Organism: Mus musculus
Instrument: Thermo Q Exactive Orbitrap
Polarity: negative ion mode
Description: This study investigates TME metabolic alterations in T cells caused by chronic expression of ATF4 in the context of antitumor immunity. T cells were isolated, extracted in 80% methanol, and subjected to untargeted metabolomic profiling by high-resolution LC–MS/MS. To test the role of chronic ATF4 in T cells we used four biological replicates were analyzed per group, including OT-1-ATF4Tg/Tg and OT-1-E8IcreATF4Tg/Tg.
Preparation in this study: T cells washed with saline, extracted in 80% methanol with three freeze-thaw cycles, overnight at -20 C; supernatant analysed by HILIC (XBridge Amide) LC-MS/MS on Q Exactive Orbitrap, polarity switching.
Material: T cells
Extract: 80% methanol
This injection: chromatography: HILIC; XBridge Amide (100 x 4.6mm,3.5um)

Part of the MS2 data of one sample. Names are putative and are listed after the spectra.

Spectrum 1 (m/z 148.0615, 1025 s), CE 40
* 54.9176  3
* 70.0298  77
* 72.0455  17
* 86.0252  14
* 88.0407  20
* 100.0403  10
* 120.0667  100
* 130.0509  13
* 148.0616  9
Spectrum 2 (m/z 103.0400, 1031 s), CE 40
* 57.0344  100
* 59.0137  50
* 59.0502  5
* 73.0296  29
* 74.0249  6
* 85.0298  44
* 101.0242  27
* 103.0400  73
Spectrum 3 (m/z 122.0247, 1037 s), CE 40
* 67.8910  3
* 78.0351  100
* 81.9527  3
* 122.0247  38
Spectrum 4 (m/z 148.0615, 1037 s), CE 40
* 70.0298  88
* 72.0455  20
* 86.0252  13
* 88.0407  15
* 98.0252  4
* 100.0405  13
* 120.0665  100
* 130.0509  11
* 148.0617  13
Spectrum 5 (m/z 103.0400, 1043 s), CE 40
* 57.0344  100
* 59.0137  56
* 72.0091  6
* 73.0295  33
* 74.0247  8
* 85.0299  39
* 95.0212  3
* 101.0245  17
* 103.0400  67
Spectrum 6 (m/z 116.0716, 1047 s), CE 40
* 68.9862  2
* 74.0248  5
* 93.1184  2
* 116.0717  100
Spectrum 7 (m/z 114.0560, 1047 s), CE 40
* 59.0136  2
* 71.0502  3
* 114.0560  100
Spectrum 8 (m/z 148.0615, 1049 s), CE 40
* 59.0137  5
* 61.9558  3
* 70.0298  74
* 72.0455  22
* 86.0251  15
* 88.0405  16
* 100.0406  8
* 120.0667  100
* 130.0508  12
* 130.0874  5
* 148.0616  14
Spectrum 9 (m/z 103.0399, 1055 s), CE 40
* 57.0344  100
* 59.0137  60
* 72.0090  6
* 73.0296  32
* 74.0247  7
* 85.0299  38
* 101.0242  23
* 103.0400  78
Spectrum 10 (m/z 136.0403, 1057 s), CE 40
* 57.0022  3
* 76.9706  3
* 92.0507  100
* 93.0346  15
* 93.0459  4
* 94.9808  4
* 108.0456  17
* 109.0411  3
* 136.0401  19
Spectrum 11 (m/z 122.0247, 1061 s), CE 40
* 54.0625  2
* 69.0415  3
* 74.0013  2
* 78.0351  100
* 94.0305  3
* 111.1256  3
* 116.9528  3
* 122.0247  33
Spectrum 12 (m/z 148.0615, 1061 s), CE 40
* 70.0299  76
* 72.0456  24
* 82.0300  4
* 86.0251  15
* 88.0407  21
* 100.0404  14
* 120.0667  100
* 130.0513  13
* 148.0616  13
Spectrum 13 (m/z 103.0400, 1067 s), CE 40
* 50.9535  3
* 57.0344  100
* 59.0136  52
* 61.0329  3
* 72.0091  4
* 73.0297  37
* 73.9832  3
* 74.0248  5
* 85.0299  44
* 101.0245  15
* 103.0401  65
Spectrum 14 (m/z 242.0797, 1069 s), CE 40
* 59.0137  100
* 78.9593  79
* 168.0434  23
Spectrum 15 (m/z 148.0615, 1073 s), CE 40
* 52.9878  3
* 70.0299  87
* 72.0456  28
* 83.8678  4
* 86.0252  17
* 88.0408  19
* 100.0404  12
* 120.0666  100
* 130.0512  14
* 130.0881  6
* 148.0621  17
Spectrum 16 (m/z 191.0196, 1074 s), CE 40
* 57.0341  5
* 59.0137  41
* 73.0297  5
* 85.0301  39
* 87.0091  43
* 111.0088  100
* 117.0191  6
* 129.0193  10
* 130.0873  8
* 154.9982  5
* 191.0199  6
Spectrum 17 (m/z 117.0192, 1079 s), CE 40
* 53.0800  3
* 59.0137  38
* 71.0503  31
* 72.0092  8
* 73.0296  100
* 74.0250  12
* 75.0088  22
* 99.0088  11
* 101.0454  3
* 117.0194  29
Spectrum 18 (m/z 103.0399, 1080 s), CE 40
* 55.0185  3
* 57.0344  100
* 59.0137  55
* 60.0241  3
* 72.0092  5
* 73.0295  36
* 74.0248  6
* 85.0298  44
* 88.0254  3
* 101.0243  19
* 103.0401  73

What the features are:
1 (148.0615): The ion is C5H10NO4-.
2 (103.0400): Fragments: 59.0137 C2H3O2-, 57.0344 C3H5O-. The ion is C4H7O3-.
3 (122.0247): Likely formula C6H5NO2 ([M-H]-, ion C6H4NO2-).
Possible structures for C6H5NO2 [M-H]- (probability): 41% nicotinic acid, O=C(O)c1cccnc1 | 8% Isonicotinic acid, O=C(O)c1ccncc1 | 51% not listed
4 (148.0615): The ion is C5H10NO4-.
5 (103.0400): The ion is C4H7O3-.
6 (116.0716): The ion is C5H10NO2-.
7 (114.0560): Assigned ions: 71.0502 C4H7O-, 59.0136 C2H3O2-. Likely formula C5H9NO2 ([M-H]-, ion C5H8NO2-).
8 (148.0615): Fragments: 130.0508 C5H8NO3-, 120.0667 C4H10NO3-, 88.0405 C3H6NO2-, 86.0251 C3H4NO2-, 72.0455 C3H6NO-, 70.0298 C3H4NO-. The ion is C5H10NO4-.
9 (103.0399): Fragment formulas: 59.0137 C2H3O2-, 57.0344 C3H5O-. The ion is C4H7O3-.
10 (136.0403): Likely formula C7H7NO2 ([M-H]-, ion C7H6NO2-).
Possible structures for C7H7NO2 [M-H]- (probability): 5% 2-Aminobenzoic acid, Nc1ccccc1C(=O)O | 3% N-hydroxy-N-phenylformamide, O=CN(O)c1ccccc1 | 3% 4-aminobenzoic acid, Nc1ccc(C(=O)O)cc1 | 89% not listed
11 (122.0247): Likely formula C6H5NO2 ([M-H]-, ion C6H4NO2-).
12 (148.0615): Fragment formulas: 120.0667 C4H10NO3-, 72.0456 C3H6NO-, 70.0299 C3H4NO-. The ion is C5H10NO4-.
13 (103.0400): The ion is C4H7O3-.
14 (242.0797): Fragments: 168.0434 C4H11NO4P-, 78.9593 O3P-, 59.0137 C2H3O2-. The ion is C7H17NO6P-.
15 (148.0615): The ion is C5H10NO4-.
16 (191.0196): Peaks explained: 111.0088 C5H3O3-, 87.0091 C3H3O3-, 85.0301 C4H5O2-, 59.0137 C2H3O2-. Level 2: Citric acid | C6H8O7 | [M-H]- | O=C(O)CC(O)(CC(=O)O)C(=O)O
17 (117.0192): The ion is C4H5O4-.
18 (103.0399): Fragments: 85.0298 C4H5O2-, 73.0295 C3H5O2-, 59.0137 C2H3O2-, 57.0344 C3H5O-. The ion is C4H7O3-.
